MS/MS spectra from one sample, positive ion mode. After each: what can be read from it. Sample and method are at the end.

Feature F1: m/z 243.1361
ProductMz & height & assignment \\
81.071 & 73 &  \\
83.062 & 41 &  \\
83.086 & 47 & C6H11+ \\
95.062 & 89 &  \\
97.077 & 78 &  \\
108.057 & 40 &  \\
110.073 & 109 &  \\
120.057 & 72 & C6H6N3+ \\
122.072 & 66 & C6H8N3+ \\
134.073 & 90 &  \\
135.068 & 39 &  \\
137.084 & 95 &  \\
148.088 & 40 &  \\
160.088 & 50 & C9H10N3+ loss of C3H5N3 \\
161.082 & 839 & C8H9N4+ loss of C4H6N2 \\
162.090 & 91 &  \\
163.100 & 102 &  \\
175.100 & 67 &  \\
179.093 & 208 &  \\
180.177 & 101 &  \\
201.114 & 60 & C11H13N4+ loss of CH2N2 \\
202.109 & 1000 & C10H12N5+ loss of C2H3N \\
203.115 & 153 &  \\
216.126 & 63 &  \\
220.119 & 480 &  \\
221.126 & 79 &  \\
226.180 & 462 &  \\
243.136 & 379 & C12H15N6+ precursor \\
ID: Ion formula C12H15N6+; adduct and structure open. Another ion of the same compound would help confirm this. Observed at 6.8 min.

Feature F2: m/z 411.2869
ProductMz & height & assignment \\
81.071 & 27 &  \\
83.087 & 29 &  \\
85.077 & 91 &  \\
89.060 & 1000 & C4H9O2+ \\
90.064 & 42 &  \\
95.087 & 22 &  \\
98.985 & 315 & H4O4P+ \\
101.097 & 96 &  \\
110.073 & 23 &  \\
125.001 & 48 & C2H6O4P+ \\
145.122 & 352 & C8H17O2+ \\
169.028 & 27 &  \\
187.037 & 162 & C4H12O6P+ \\
242.854 & 24 &  \\
243.099 & 386 & C8H20O6P+ \\
411.288 & 79 & C20H44O6P+ precursor \\
ID: C20H44O6P+; most likely C20H43O6P as [M+H]+. No structure assigned. Observed at 6.8 min.
Chance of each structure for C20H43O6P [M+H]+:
0.13 CCCCCCCCCCCCOP(=O)(O)OCCOCCOCCCC (in silico)
0.87 other

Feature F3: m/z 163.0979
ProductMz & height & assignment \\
80.037 & 43 &  \\
81.045 & 366 & C4H5N2+ loss of C4H6N2 \\
82.053 & 297 &  \\
83.061 & 119 & C4H7N2+ loss of C4H4N2 \\
95.061 & 132 & C5H7N2+ loss of C3H4N2 \\
97.077 & 115 & C5H9N2+ loss of C3H2N2 \\
98.072 & 56 & C4H8N3+ loss of C4H3N \\
105.034 & 212 &  \\
107.061 & 56 & C6H7N2+ loss of C2H4N2 \\
109.076 & 30 &  \\
110.072 & 39 &  \\
111.092 & 31 &  \\
120.056 & 50 & C6H6N3+ loss of C2H5N \\
121.064 & 82 &  \\
121.076 & 77 & C7H9N2+ loss of CH2N2 \\
122.072 & 1000 & C6H8N3+ loss of C2H3N \\
123.067 & 65 &  \\
123.079 & 323 &  \\
123.092 & 47 &  \\
124.088 & 110 & C6H10N3+ loss of C2HN \\
125.095 & 23 &  \\
136.087 & 344 & C7H10N3+ loss of HCN \\
137.091 & 26 &  \\
138.103 & 26 &  \\
140.082 & 115 &  \\
146.071 & 48 & C8H8N3+ loss of NH3 \\
148.087 & 80 &  \\
163.098 & 925 & C8H11N4+ precursor \\
ID: Ion formula C8H11N4+; adduct and structure open. Observed at 6.8 min.

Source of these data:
Listed for the study as a whole: Homo sapiens, environmental samples
Acquired on: Orbitrap (Q-Exactive)
Study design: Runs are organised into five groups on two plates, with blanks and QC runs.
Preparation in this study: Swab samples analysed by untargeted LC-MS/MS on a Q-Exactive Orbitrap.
Material: swab
MassIVE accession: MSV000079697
